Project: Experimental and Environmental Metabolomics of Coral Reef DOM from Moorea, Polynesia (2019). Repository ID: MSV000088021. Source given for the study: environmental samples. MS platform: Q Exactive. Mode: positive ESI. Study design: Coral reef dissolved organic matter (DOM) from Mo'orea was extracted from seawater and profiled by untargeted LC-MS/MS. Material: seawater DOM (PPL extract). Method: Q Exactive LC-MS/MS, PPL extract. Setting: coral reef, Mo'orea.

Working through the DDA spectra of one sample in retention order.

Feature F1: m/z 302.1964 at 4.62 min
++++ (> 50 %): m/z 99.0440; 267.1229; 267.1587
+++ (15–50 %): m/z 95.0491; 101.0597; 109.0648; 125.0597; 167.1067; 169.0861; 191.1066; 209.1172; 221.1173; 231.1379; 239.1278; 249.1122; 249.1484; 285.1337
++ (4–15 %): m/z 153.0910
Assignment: Likely formula C15H24O5 ([M+NH4]+, ion C15H28NO5+).
Annotated peaks: 267.1587 C15H23O4+ loss of H2O + NH3; 249.1484 C15H21O3+ loss of 2 H2O + NH3; 239.1278 C13H19O4+ loss of C2H9NO; 231.1379 C15H19O2+ loss of H9NO3; 221.1173 C13H17O3+ loss of C2H11NO2; 209.1172 C12H17O3+ loss of C3H11NO2; 191.1066 C12H15O2+; 169.0861 C9H13O3+; 167.1067 C10H15O2+; 153.0910 C9H13O2+; 125.0597 C7H9O2+; 109.0648 C7H9O+; 101.0597 C5H9O2+; 99.0440 C5H7O2+; 95.0491 C6H7O+

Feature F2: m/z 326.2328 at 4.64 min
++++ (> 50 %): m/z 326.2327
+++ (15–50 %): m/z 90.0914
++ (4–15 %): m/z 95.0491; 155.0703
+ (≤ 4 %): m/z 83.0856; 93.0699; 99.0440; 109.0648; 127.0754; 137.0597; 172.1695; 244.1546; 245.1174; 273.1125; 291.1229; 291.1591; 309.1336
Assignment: Ion formula C18H32NO4+; adduct and structure open.
Annotated peaks: 326.2327 C18H32NO4+ (precursor); 244.1546 C12H22NO4+ loss of C6H10; 155.0703 C8H11O3+; 109.0648 C7H9O+; 95.0491 C6H7O+; 90.0914 C4H12NO+; 83.0856 C6H11+

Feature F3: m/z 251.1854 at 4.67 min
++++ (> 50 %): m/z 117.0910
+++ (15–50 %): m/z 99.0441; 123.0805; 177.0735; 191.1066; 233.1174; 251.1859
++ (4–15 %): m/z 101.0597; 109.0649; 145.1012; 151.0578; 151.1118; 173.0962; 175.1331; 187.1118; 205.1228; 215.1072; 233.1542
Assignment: Likely formula C12H26O5 ([M+H]+, ion C12H27O5+).
Annotated peaks: 251.1859 C12H27O5+ (precursor); 175.1331 C9H19O3+ loss of C3H8O2; 151.1118 C10H15O+; 117.0910 C6H13O2+; 109.0649 C7H9O+; 101.0597 C5H9O2+; 99.0441 C5H7O2+

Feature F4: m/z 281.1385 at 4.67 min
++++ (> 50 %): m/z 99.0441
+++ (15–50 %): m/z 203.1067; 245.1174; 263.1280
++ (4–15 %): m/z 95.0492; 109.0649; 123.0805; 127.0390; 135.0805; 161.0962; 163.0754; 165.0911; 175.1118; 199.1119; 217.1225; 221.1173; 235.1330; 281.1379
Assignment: Ion formula C15H21O5+; adduct and structure open.
Annotated peaks: 281.1379 C15H21O5+ (precursor); 263.1280 C15H19O4+ loss of H2O; 245.1174 C15H17O3+ loss of 2 H2O; 235.1330 C14H19O3+ loss of CH2O2; 221.1173 C13H17O3+ loss of C2H4O2; 217.1225 C14H17O2+ loss of CH2O2 + H2O; 203.1067 C13H15O2+ loss of C2H6O3; 199.1119 C14H15O+ loss of CH6O4; 175.1118 C12H15O+; 165.0911 C10H13O2+; 163.0754 C10H11O2+; 161.0962 C11H13O+; 127.0390 C6H7O3+; 109.0649 C7H9O+; 99.0441 C5H7O2+; 95.0492 C6H7O+

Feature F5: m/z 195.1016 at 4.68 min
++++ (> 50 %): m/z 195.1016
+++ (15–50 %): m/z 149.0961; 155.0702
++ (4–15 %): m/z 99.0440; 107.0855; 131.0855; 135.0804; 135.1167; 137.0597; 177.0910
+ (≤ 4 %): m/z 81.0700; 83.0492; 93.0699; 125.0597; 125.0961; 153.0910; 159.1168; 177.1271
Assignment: Ion formula C11H15O3+; adduct and structure open. May be an in-source fragment.
Annotated peaks: 195.1016 C11H15O3+ (precursor); 177.0910 C11H13O2+ loss of H2O; 155.0702 C8H11O3+ loss of C3H4; 153.0910 C9H13O2+ loss of C2H2O; 137.0597 C8H9O2+ loss of C3H6O; 131.0855 C10H11+ loss of CH2O2 + H2O; 125.0961 C8H13O+ loss of C3H2O2; 125.0597 C7H9O2+ loss of C4H6O; 107.0855 C8H11+ loss of C3H4O3; 99.0440 C5H7O2+ loss of C6H8O; 93.0699 C7H9+; 83.0492 C5H7O+; 81.0700 C6H9+

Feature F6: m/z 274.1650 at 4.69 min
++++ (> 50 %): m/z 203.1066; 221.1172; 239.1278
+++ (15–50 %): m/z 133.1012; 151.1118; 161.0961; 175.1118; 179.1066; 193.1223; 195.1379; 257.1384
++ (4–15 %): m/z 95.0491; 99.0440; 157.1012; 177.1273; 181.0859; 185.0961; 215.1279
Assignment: Ion formula C13H24NO5+; adduct and structure open.
Annotated peaks: 257.1384 C13H21O5+ loss of NH3; 239.1278 C13H19O4+ loss of H2O + NH3; 221.1172 C13H17O3+ loss of 2 H2O + NH3; 215.1279 C11H19O4+ loss of C2H5NO; 203.1066 C13H15O2+ loss of H9NO3; 195.1379 C12H19O2+ loss of CH5NO3; 193.1223 C12H17O2+ loss of CH7NO3; 185.0961 C13H13O+ loss of H11NO4; 181.0859 C10H13O3+ loss of C3H11NO2; 179.1066 C11H15O2+ loss of C2H9NO3; 177.1273 C12H17O+ loss of CH7NO4; 175.1118 C12H15O+ loss of CH9NO4; 161.0961 C11H13O+; 157.1012 C12H13+; 151.1118 C10H15O+; 99.0440 C5H7O2+; 95.0491 C6H7O+

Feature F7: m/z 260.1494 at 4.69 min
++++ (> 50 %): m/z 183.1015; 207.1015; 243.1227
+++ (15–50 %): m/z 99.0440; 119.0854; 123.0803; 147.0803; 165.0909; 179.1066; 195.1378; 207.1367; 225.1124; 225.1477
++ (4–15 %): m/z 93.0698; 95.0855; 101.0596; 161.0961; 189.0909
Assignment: Ion formula C12H22NO5+; adduct and structure open.
Annotated peaks: 243.1227 C12H19O5+ loss of NH3; 225.1124 C12H17O4+ loss of H2O + NH3; 207.1015 C12H15O3+ loss of 2 H2O + NH3; 189.0909 C12H13O2+ loss of H9NO3; 183.1015 C10H15O3+ loss of C2H7NO2; 179.1066 C11H15O2+ loss of CH7NO3; 165.0909 C10H13O2+ loss of C2H9NO3; 161.0961 C11H13O+ loss of CH9NO4; 147.0803 C10H11O+; 119.0854 C9H11+; 101.0596 C5H9O2+; 99.0440 C5H7O2+; 95.0855 C7H11+; 93.0698 C7H9+

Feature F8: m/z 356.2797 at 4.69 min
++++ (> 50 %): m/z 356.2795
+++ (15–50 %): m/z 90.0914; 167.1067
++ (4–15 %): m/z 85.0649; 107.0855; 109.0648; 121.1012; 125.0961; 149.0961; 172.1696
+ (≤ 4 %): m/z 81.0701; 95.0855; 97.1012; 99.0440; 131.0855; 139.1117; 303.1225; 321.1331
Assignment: Tentative composition C20H38NO4+.
Annotated peaks: 356.2795 C20H38NO4+ (precursor); 172.1696 C10H22NO+; 167.1067 C10H15O2+; 139.1117 C9H15O+; 131.0855 C10H11+; 125.0961 C8H13O+; 109.0648 C7H9O+; 107.0855 C8H11+; 99.0440 C5H7O2+; 97.1012 C7H13+; 95.0855 C7H11+; 90.0914 C4H12NO+; 85.0649 C5H9O+; 81.0701 C6H9+

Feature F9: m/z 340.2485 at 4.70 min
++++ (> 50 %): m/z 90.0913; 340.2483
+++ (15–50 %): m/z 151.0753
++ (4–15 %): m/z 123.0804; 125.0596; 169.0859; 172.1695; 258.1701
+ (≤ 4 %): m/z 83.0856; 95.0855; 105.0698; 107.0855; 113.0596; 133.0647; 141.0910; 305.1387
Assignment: Tentative composition C19H34NO4+.
Annotated peaks: 340.2483 C19H34NO4+ (precursor); 258.1701 C13H24NO4+ loss of C6H10; 172.1695 C10H22NO+; 169.0859 C9H13O3+; 151.0753 C9H11O2+; 125.0596 C7H9O2+; 107.0855 C8H11+; 105.0698 C8H9+; 90.0913 C4H12NO+

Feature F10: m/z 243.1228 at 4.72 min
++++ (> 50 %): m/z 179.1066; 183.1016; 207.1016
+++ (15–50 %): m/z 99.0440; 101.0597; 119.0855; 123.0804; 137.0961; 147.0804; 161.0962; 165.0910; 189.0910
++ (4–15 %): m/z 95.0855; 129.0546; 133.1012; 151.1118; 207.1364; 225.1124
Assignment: Ion formula C12H19O5+; adduct and structure open. Possibly an in-source product of F7.
Annotated peaks: 225.1124 C12H17O4+ loss of H2O; 207.1016 C12H15O3+ loss of 2 H2O; 189.0910 C12H13O2+ loss of 3 H2O; 183.1016 C10H15O3+ loss of C2H4O2; 179.1066 C11H15O2+ loss of CH2O2 + H2O; 165.0910 C10H13O2+ loss of C2H6O3; 161.0962 C11H13O+ loss of CH6O4; 151.1118 C10H15O+ loss of C2H4O4; 147.0804 C10H11O+ loss of C2H8O4; 137.0961 C9H13O+; 129.0546 C6H9O3+; 119.0855 C9H11+; 101.0597 C5H9O2+; 99.0440 C5H7O2+; 95.0855 C7H11+

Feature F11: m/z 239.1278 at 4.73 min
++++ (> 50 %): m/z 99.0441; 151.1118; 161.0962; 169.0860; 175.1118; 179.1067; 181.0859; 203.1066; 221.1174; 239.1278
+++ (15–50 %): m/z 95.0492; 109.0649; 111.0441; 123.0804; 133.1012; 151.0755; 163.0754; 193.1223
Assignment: Ion formula C13H19O4+; adduct and structure open. Possibly an in-source product of F6.
Annotated peaks: 239.1278 C13H19O4+ (precursor); 221.1174 C13H17O3+ loss of H2O; 203.1066 C13H15O2+ loss of 2 H2O; 193.1223 C12H17O2+ loss of CH2O2; 181.0859 C10H13O3+ loss of C3H6O; 179.1067 C11H15O2+ loss of C2H4O2; 175.1118 C12H15O+ loss of CH2O2 + H2O; 169.0860 C9H13O3+ loss of C4H6O; 163.0754 C10H11O2+ loss of C3H8O2; 161.0962 C11H13O+ loss of C2H6O3; 151.1118 C10H15O+ loss of C3H4O3; 151.0755 C9H11O2+ loss of C4H8O2; 111.0441 C6H7O2+; 109.0649 C7H9O+; 99.0441 C5H7O2+; 95.0492 C6H7O+

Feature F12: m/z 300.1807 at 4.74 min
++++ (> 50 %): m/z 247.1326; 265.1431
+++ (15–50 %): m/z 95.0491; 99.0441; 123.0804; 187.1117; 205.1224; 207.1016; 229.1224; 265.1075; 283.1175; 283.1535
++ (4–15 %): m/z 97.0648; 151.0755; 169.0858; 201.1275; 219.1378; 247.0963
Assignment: Likely formula C15H22O5 ([M+NH4]+, ion C15H26NO5+).
Annotated peaks: 283.1535 C15H23O5+ loss of NH3; 265.1431 C15H21O4+ loss of H2O + NH3; 247.1326 C15H19O3+ loss of 2 H2O + NH3; 229.1224 C15H17O2+ loss of H9NO3; 219.1378 C14H19O2+ loss of CH7NO3; 207.1016 C12H15O3+ loss of C3H11NO2; 205.1224 C13H17O2+ loss of C2H9NO3; 201.1275 C14H17O+ loss of CH9NO4; 187.1117 C13H15O+; 169.0858 C9H13O3+; 151.0755 C9H11O2+; 99.0441 C5H7O2+; 97.0648 C6H9O+; 95.0491 C6H7O+
